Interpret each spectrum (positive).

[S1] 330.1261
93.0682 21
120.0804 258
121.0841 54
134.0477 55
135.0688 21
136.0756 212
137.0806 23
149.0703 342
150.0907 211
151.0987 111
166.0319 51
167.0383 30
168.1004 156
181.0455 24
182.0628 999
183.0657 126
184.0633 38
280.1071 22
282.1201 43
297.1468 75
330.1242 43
Neutral formula C17H19N3O2S ([M+H]+); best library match Ufiprazole, SMILES COc1ccc2[nH]c(SCc3ncc(C)c(OC)c3C)nc2c1. Regioisomers cannot be ruled out by MS2. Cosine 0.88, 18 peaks. Elutes at 223 s.
Peaks: 93.0682 C7H9+; 120.0804 C8H10N+; 136.0756 C8H10NO+ from *c1ncc(C)c(OC)c1C; 149.0703 C8H9N2O+ from *c1nc2cc(OC)ccc2[nH]1; 150.0907 C9H12NO+ from *Cc1ncc(C)c(OC)c1C; 166.0319 C8H8NOS+ loss of C9H12N2O; 168.1004 C9H14NO2+ loss of C8H6N2S; 182.0628 C9H12NOS+ from *SCc1ncc(C)c(OC)c1C; 282.1201 C16H16N3O2+ loss of CH4S; 330.1242 C17H20N3O2S+ precursor

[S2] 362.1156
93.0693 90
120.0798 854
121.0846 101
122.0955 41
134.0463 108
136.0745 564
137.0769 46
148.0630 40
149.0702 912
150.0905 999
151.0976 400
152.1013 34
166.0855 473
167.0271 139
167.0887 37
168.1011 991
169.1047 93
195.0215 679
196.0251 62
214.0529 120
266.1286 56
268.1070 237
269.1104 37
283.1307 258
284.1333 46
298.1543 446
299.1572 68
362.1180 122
C17H19N3O4S, [M+H]+: Omeprazole sulfone or an isomer (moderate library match). O=S(=O)(Cc1ncc(C)c(OC)c1C)c1nc2cc(OC)ccc2[nH]1. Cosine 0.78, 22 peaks. Elutes at 233 s.
Peaks: 93.0693 C7H9+; 120.0798 C8H10N+; 122.0955 C8H12N+; 136.0745 C8H10NO+; 149.0702 C8H9N2O+; 150.0905 C9H12NO+; 166.0855 C9H12NO2+ loss of C8H8N2O2S; 168.1011 C9H14NO2+ loss of C8H6N2O2S; 214.0529 C9H12NO3S+ loss of C8H8N2O; 298.1543 C17H20N3O2+ loss of O2S; 362.1180 C17H20N3O4S+ precursor

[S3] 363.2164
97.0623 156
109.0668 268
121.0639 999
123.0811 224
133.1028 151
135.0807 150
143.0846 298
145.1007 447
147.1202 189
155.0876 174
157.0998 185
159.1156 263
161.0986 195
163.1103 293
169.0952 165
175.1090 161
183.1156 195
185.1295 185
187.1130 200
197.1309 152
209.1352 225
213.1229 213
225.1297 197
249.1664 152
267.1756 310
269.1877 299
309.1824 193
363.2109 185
Tentative: Hydrocortisone (C21H30O5, [M+H]+), CC12CCC(=O)C=C1CCC1C2C(O)CC2(C)C1CCC2(O)C(=O)CO, or a close isomer. Elutes at 247 s.
Peaks: 121.0639 C8H9O+; 123.0811 C8H11O+; 135.0807 C9H11O+; 143.0846 C11H11+; 145.1007 C11H13+; 157.0998 C12H13+; 159.1156 C12H15+; 163.1103 C11H15O+; 183.1156 C14H15+ loss of C7H16O5; 187.1130 C13H15O+ loss of C8H16O4; 197.1309 C15H17+ loss of C6H14O5; 249.1664 C12H25O5+ loss of C9H6; 267.1756 C19H23O+ loss of C2H8O4; 269.1877 C19H25O+ loss of C2H6O4; 309.1824 C21H25O2+ loss of 3 H2O

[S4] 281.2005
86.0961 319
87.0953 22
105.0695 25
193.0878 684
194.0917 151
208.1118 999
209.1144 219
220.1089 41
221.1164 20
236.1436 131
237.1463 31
Ion C19H25N2+, likely [M+H]+ of C19H24N2; structure open. Elutes at 268 s.
Candidates for C19H24N2 [M+H]+, with the chance of each: imipramine, CN(C)CCCN1c2ccccc2CCc2ccccc21: 0.26; not listed: 0.74
Peaks: 86.0961 C5H12N+ loss of C14H13N; 208.1118 C15H14N+ loss of C4H11N; 236.1436 C17H18N+ loss of C2H7N

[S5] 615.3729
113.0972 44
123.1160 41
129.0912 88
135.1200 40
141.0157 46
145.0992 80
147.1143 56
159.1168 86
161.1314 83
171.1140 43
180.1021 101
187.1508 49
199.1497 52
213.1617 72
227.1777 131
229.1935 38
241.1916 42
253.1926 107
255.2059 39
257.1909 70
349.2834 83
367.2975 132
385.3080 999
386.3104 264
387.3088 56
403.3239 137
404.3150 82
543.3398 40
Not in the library, but it fragments like Cholic acid glucuronide (CC(CCC(=O)O)C1CCC2C3C(O)CC4CC(OC5OC(C(=O)O)C(O)C(O)C5O)CCC4(C)C3CC(O)C12C) offset by +30.0470 = +C2H6. Formula C32H54O11, [M+H]+. The formula is firmer than the structure. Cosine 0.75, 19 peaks. Elutes at 285 s.
Peaks: 145.0992 C11H13+; 159.1168 C12H15+; 161.1314 C12H17+; 199.1497 C15H19+; 213.1617 C16H21+; 227.1777 C17H23+; 229.1935 C17H25+; 241.1916 C18H25+; 257.1909 C18H25O+; 385.3080 C26H41O2+; 387.3088 C22H43O5+; 403.3239 C26H43O3+

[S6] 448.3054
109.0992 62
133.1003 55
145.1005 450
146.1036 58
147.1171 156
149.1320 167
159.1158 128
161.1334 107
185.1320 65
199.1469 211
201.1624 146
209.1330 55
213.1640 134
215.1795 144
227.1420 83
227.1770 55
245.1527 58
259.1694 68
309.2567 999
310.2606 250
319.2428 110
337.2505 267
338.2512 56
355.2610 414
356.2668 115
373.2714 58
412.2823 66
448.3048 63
Composition C26H42NO5+; not identified further. Elutes at 304 s.
Peaks: 109.0992 C8H13+; 133.1003 C10H13+; 145.1005 C11H13+; 147.1171 C11H15+; 149.1320 C11H17+; 159.1158 C12H15+; 161.1334 C12H17+; 185.1320 C14H17+; 199.1469 C15H19+; 201.1624 C15H21+; 209.1330 C16H17+; 213.1640 C16H21+; 215.1795 C16H23+; 227.1420 C16H19O+; 227.1770 C17H23+; 245.1527 C16H21O2+; 259.1694 C17H23O2+ loss of C9H19NO3; 309.2567 C23H33+ loss of C3H9NO5; 319.2428 C24H31+ loss of C2H11NO5; 337.2505 C24H33O+ loss of C2H9NO4; 355.2610 C24H35O2+ loss of C2H7NO3; 373.2714 C24H37O3+ loss of C2H5NO2; 412.2823 C26H38NO3+ loss of 2 H2O; 448.3048 C26H42NO5+ precursor

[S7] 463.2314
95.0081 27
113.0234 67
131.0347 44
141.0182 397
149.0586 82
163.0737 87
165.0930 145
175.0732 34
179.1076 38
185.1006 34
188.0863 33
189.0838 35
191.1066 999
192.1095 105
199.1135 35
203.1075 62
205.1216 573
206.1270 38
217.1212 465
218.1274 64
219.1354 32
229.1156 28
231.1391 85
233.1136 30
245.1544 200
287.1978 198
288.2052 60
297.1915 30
Composition C25H35O8+; not identified further. Elutes at 326 s.
Peaks: 113.0234 C5H5O3+; 131.0347 C5H7O4+; 141.0182 C6H5O4+; 149.0586 C9H9O2+; 163.0737 C10H11O2+; 191.1066 C12H15O2+; 203.1075 C13H15O2+; 205.1216 C13H17O2+; 217.1212 C14H17O2+; 231.1391 C15H19O2+; 245.1544 C16H21O2+; 287.1978 C19H27O2+ loss of C6H8O6

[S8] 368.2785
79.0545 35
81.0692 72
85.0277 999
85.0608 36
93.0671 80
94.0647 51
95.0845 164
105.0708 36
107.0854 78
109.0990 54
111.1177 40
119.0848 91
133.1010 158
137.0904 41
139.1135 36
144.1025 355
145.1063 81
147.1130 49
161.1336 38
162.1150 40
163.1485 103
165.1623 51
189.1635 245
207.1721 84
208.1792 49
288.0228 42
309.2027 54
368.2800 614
Level 3: CAR 14:2 | C21H37NO4 | [M+H]+. Elutes at 330 s.
Peaks: 81.0692 C6H9+; 85.0277 C4H5O2+; 94.0647 C6H8N+; 95.0845 C7H11+; 107.0854 C8H11+; 109.0990 C8H13+; 119.0848 C9H11+; 133.1010 C10H13+; 144.1025 C7H14NO2+; 163.1485 C12H19+; 165.1623 C12H21+; 189.1635 C14H21+ loss of C7H17NO4; 207.1721 C14H23O+ loss of C7H15NO3; 309.2027 C18H29O4+ loss of C3H9N; 368.2800 C21H38NO4+ precursor

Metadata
Species: Homo sapiens
MS platform: maXis
Study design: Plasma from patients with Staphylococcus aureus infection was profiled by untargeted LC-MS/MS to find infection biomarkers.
Material: plasma
Study: S aureus infection biomarkers
Keywords: GNPS, Metabolomics, plasma, human
Accession: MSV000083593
